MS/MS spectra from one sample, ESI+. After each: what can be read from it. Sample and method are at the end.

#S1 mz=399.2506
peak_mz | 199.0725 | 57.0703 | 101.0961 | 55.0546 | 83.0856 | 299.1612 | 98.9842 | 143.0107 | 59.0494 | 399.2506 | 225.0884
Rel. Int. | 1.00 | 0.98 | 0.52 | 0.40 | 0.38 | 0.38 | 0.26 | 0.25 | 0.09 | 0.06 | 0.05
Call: Tri(butoxyethyl)phosphate, CCCCOCCOP(=O)(OCCOCCCC)OCCOCCCC; C18H39O7P, [M+H]+. No standard was run. Class: Organic phosphoric acids and derivatives. Retention 6.5 min.
Fragment ions: 55.0546 C4H7+; 57.0703 C4H9+; 59.0494 C3H7O+; 83.0856 C6H11+; 98.9842 H4O4P+; 101.0961 C6H13O+; 143.0107 C2H8O5P+; 199.0725 C6H16O5P+; 225.0884 C8H18O5P+; 299.1612 C12H28O6P+; 399.2506 C18H40O7P+ (precursor)
Chance of each structure for C18H39O7P [M+H]+: 97% Tri(butoxyethyl)phosphate, CCCCOCCOP(=O)(OCCOCCCC)OCCOCCCC; 3% not listed

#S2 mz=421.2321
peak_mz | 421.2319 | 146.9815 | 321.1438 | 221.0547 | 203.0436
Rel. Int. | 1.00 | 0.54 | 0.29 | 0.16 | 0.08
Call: Ion C18H39NaO7P+, likely [M+Na]+ of C18H39O7P; structure open. Retention 6.5 min.
Fragment ions: 146.9815 C2H5NaO4P+; 203.0436 C6H13NaO4P+; 221.0547 C6H15NaO5P+; 321.1438 C12H27NaO6P+; 421.2319 C18H39NaO7P+ (precursor)
Chance of each structure for C18H39O7P [M+Na]+: 17% Tri(butoxyethyl)phosphate, CCCCOCCOP(=O)(OCCOCCCC)OCCOCCCC; 83% not listed

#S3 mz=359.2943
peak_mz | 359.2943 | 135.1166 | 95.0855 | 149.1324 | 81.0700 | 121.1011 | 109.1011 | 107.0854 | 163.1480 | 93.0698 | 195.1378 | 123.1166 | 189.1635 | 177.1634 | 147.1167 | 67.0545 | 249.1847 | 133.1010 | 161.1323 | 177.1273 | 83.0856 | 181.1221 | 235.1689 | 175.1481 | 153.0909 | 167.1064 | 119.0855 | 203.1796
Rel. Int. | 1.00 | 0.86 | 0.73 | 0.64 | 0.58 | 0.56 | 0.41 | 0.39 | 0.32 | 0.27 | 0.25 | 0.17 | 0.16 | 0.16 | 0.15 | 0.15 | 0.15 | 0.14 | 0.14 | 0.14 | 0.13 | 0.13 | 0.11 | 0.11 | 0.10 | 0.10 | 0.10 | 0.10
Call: [M+H-H2O]+, C24H40O3, CC(CCC(=O)O)C1CCC2C3CCC4CC(O)CCC4(C)C3CCC12C, Lithocholic acid [level 2]. Retention 6.6 min.
Fragment ions: 67.0545 C5H7+; 81.0700 C6H9+; 83.0856 C6H11+; 93.0698 C7H9+; 95.0855 C7H11+; 107.0854 C8H11+; 109.1011 C8H13+; 119.0855 C9H11+; 121.1011 C9H13+; 123.1166 C9H15+; 133.1010 C10H13+; 135.1166 C10H15+; 147.1167 C11H15+; 149.1324 C11H17+; 153.0909 C9H13O2+; 161.1323 C12H17+; 163.1480 C12H19+; 167.1064 C10H15O2+; 175.1481 C13H19+; 177.1273 C12H17O+; 177.1634 C13H21+; 181.1221 C11H17O2+; 189.1635 C14H21+; 195.1378 C12H19O2+; 203.1796 C15H23+; 235.1689 C15H23O2+; 249.1847 C16H25O2+; 359.2943 C24H39O2+ (precursor)

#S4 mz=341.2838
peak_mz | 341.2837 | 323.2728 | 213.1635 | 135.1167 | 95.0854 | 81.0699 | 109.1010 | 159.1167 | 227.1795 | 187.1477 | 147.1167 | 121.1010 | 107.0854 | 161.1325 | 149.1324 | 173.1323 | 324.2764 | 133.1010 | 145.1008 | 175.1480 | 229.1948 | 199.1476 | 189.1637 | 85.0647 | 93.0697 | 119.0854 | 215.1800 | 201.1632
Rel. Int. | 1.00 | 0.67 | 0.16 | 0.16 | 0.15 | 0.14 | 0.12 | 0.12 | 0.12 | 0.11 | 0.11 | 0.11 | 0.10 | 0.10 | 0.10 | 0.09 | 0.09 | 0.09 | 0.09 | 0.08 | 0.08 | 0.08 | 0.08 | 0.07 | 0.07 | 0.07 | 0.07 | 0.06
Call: The ion is C24H37O+. Class: Steroids and steroid derivatives. Retention 6.6 min.
Fragment ions: 81.0699 C6H9+; 85.0647 C5H9O+; 93.0697 C7H9+; 95.0854 C7H11+; 107.0854 C8H11+; 109.1010 C8H13+; 119.0854 C9H11+; 121.1010 C9H13+; 133.1010 C10H13+; 135.1167 C10H15+; 145.1008 C11H13+; 147.1167 C11H15+; 149.1324 C11H17+; 159.1167 C12H15+; 161.1325 C12H17+; 173.1323 C13H17+; 175.1480 C13H19+; 187.1477 C14H19+; 189.1637 C14H21+; 199.1476 C15H19+; 201.1632 C15H21+; 213.1635 C16H21+; 215.1800 C16H23+; 227.1795 C17H23+; 229.1948 C17H25+; 323.2728 C24H35+; 341.2837 C24H37O+ (precursor)
Chance of each structure: 4% CC(CCC=O)C1CCC2C3CCC4CC(O)CCC4(C)C3=CCC12C as [M+H-H2O]+; 3% CC(=O)CCCC1CCC2C3CC=C4CC(O)CCC4(C)C3CCC12C as [M+H-H2O]+; 3% Lithocholic acid, CC(CCC(=O)O)C1CCC2C3CCC4CC(O)CCC4(C)C3CCC12C as [M+H-2H2O]+; 90% not listed

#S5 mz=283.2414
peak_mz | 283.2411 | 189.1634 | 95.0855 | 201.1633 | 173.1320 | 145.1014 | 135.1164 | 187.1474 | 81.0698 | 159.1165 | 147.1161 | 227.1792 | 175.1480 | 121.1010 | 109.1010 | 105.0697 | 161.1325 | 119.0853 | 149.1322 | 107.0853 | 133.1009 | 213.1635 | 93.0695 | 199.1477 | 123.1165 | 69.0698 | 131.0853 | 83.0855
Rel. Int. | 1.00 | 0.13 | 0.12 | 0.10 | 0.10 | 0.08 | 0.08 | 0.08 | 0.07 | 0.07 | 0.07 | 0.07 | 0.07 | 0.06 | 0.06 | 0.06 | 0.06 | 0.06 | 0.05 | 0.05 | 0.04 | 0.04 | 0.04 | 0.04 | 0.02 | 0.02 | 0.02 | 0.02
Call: The ion is C21H31+. Retention 6.6 min.
Fragment ions: 69.0698 C5H9+; 81.0698 C6H9+; 83.0855 C6H11+; 93.0695 C7H9+; 95.0855 C7H11+; 105.0697 C8H9+; 107.0853 C8H11+; 109.1010 C8H13+; 119.0853 C9H11+; 121.1010 C9H13+; 123.1165 C9H15+; 131.0853 C10H11+; 133.1009 C10H13+; 135.1164 C10H15+; 145.1014 C11H13+; 147.1161 C11H15+; 149.1322 C11H17+; 159.1165 C12H15+; 161.1325 C12H17+; 173.1320 C13H17+; 175.1480 C13H19+; 187.1474 C14H19+; 189.1634 C14H21+; 199.1477 C15H19+; 201.1633 C15H21+; 213.1635 C16H21+; 227.1792 C17H23+; 283.2411 C21H31+ (precursor)
Chance of each structure for C21H34O2 [M+H-2H2O]+: 16% C=CC1CCC2C3C(O)CC4CC(O)CCC4(C)C3CCC12C; 9% C=CC1CCC2C3CCC4CC(O)CCC4(C)C3CC(O)C12C; 75% not listed

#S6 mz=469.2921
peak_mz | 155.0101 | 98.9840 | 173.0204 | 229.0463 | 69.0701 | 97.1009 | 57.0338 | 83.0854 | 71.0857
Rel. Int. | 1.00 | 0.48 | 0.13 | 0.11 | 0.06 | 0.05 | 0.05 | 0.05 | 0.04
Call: [M+H]+ of LPG O-16:1, C22H45O8P. Retention 6.6 min.
Fragment ions: 57.0338 C3H5O+; 69.0701 C5H9+; 71.0857 C5H11+; 83.0854 C6H11+; 97.1009 C7H13+; 98.9840 H4O4P+; 155.0101 C3H8O5P+; 173.0204 C3H10O6P+; 229.0463 C6H14O7P+

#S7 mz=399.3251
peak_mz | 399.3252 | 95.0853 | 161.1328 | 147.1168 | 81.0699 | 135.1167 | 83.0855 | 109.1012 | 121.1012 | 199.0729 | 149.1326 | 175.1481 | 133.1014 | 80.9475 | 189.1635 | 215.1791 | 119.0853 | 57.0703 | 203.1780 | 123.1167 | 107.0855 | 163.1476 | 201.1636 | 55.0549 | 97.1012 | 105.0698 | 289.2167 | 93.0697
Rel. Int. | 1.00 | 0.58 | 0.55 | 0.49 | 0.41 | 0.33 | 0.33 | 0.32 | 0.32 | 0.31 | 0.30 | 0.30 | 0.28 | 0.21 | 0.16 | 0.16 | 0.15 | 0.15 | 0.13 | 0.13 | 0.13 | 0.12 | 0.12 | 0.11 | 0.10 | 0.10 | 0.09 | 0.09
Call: Ion C27H43O2+, likely [M+H-2H2O]+ of C27H46O4; structure open. Retention 6.6 min.
Fragment ions: 55.0549 C4H7+; 57.0703 C4H9+; 81.0699 C6H9+; 83.0855 C6H11+; 93.0697 C7H9+; 95.0853 C7H11+; 97.1012 C7H13+; 105.0698 C8H9+; 107.0855 C8H11+; 109.1012 C8H13+; 119.0853 C9H11+; 121.1012 C9H13+; 123.1167 C9H15+; 133.1014 C10H13+; 135.1167 C10H15+; 147.1168 C11H15+; 149.1326 C11H17+; 161.1328 C12H17+; 163.1476 C12H19+; 175.1481 C13H19+; 189.1635 C14H21+; 201.1636 C15H21+; 215.1791 C16H23+; 289.2167 C19H29O2+; 399.3252 C27H43O2+ (precursor)
Chance of each structure: 20% 3beta,7beta-Dihydroxy-5beta-cholestan-26-oic acid, CC(CCCC(C)C1CCC2C3C(O)CC4CC(O)CCC4(C)C3CCC12C)C(=O)O as [M+H-2H2O]+; 20% 3-hydroxy-5-cholestenoic acid, CC(CCCC(C)C1CCC2C3CC=C4CC(O)CCC4(C)C3CCC12C)C(=O)O as [M+H-H2O]+; 60% not listed

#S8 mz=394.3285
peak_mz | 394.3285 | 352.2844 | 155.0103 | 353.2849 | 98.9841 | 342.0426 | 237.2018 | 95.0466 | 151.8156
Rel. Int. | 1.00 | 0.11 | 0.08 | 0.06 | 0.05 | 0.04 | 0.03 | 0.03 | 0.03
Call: No confident match or formula. Retention 6.6 min.

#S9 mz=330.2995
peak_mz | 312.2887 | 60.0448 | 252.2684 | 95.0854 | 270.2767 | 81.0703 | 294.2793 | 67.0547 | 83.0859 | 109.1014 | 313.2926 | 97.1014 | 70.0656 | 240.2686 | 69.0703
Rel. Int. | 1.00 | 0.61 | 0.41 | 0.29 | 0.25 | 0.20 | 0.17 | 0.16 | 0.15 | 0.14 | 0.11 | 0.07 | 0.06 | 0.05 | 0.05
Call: Ion C19H40NO3+, likely [M+H]+ of C19H39NO3; structure open. Retention 6.6 min.
Fragment ions: 60.0448 C2H6NO+; 67.0547 C5H7+; 69.0703 C5H9+; 70.0656 C4H8N+; 81.0703 C6H9+; 83.0859 C6H11+; 95.0854 C7H11+; 97.1014 C7H13+; 109.1014 C8H13+; 240.2686 C16H34N+; 252.2684 C17H34N+; 294.2793 C19H36NO+; 312.2887 C19H38NO2+

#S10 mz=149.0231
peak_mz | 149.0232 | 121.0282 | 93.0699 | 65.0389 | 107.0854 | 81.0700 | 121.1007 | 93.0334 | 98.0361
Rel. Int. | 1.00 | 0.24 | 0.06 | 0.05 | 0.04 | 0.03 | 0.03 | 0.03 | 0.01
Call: The ion is C8H5O3+. Retention 6.7 min.
Fragment ions: 65.0389 C5H5+; 93.0334 C6H5O+; 121.0282 C7H5O2+; 149.0232 C8H5O3+ (precursor)

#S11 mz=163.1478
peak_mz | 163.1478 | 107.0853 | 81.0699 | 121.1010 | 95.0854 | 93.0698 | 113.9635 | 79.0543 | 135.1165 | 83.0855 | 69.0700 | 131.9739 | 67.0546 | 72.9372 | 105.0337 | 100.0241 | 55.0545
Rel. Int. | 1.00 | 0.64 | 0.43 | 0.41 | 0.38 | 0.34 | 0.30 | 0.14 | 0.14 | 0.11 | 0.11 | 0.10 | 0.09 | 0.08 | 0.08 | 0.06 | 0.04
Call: The ion is C12H19+. Retention 6.7 min.
Fragment ions: 55.0545 C4H7+; 67.0546 C5H7+; 69.0700 C5H9+; 79.0543 C6H7+; 81.0699 C6H9+; 83.0855 C6H11+; 93.0698 C7H9+; 95.0854 C7H11+; 107.0853 C8H11+; 121.1010 C9H13+; 135.1165 C10H15+; 163.1478 C12H19+ (precursor)

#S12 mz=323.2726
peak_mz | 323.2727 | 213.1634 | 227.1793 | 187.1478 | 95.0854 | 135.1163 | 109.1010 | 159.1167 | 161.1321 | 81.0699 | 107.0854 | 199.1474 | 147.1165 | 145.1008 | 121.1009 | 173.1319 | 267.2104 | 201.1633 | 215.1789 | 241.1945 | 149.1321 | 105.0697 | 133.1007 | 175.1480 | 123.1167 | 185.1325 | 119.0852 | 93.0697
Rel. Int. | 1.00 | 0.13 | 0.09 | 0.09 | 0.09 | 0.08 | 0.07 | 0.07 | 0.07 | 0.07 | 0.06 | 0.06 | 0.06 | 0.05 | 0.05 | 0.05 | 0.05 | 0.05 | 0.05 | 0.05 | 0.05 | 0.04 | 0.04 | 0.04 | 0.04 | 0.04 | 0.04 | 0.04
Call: The ion is C24H35+. Retention 6.7 min.
Fragment ions: 81.0699 C6H9+; 93.0697 C7H9+; 95.0854 C7H11+; 105.0697 C8H9+; 107.0854 C8H11+; 109.1010 C8H13+; 119.0852 C9H11+; 121.1009 C9H13+; 123.1167 C9H15+; 133.1007 C10H13+; 135.1163 C10H15+; 145.1008 C11H13+; 147.1165 C11H15+; 149.1321 C11H17+; 159.1167 C12H15+; 161.1321 C12H17+; 173.1319 C13H17+; 175.1480 C13H19+; 185.1325 C14H17+; 187.1478 C14H19+; 199.1474 C15H19+; 201.1633 C15H21+; 213.1634 C16H21+; 215.1789 C16H23+; 227.1793 C17H23+; 241.1945 C18H25+; 267.2104 C20H27+; 323.2727 C24H35+ (precursor)

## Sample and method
Species: Rattus
MS platform: Q Exactive
Preparation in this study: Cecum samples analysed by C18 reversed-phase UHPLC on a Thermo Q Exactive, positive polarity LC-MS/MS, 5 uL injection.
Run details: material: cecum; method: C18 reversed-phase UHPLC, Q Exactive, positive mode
Data set: SEED - Rat Cecum
Tags: SEED, CMI, rat, cecum
MassIVE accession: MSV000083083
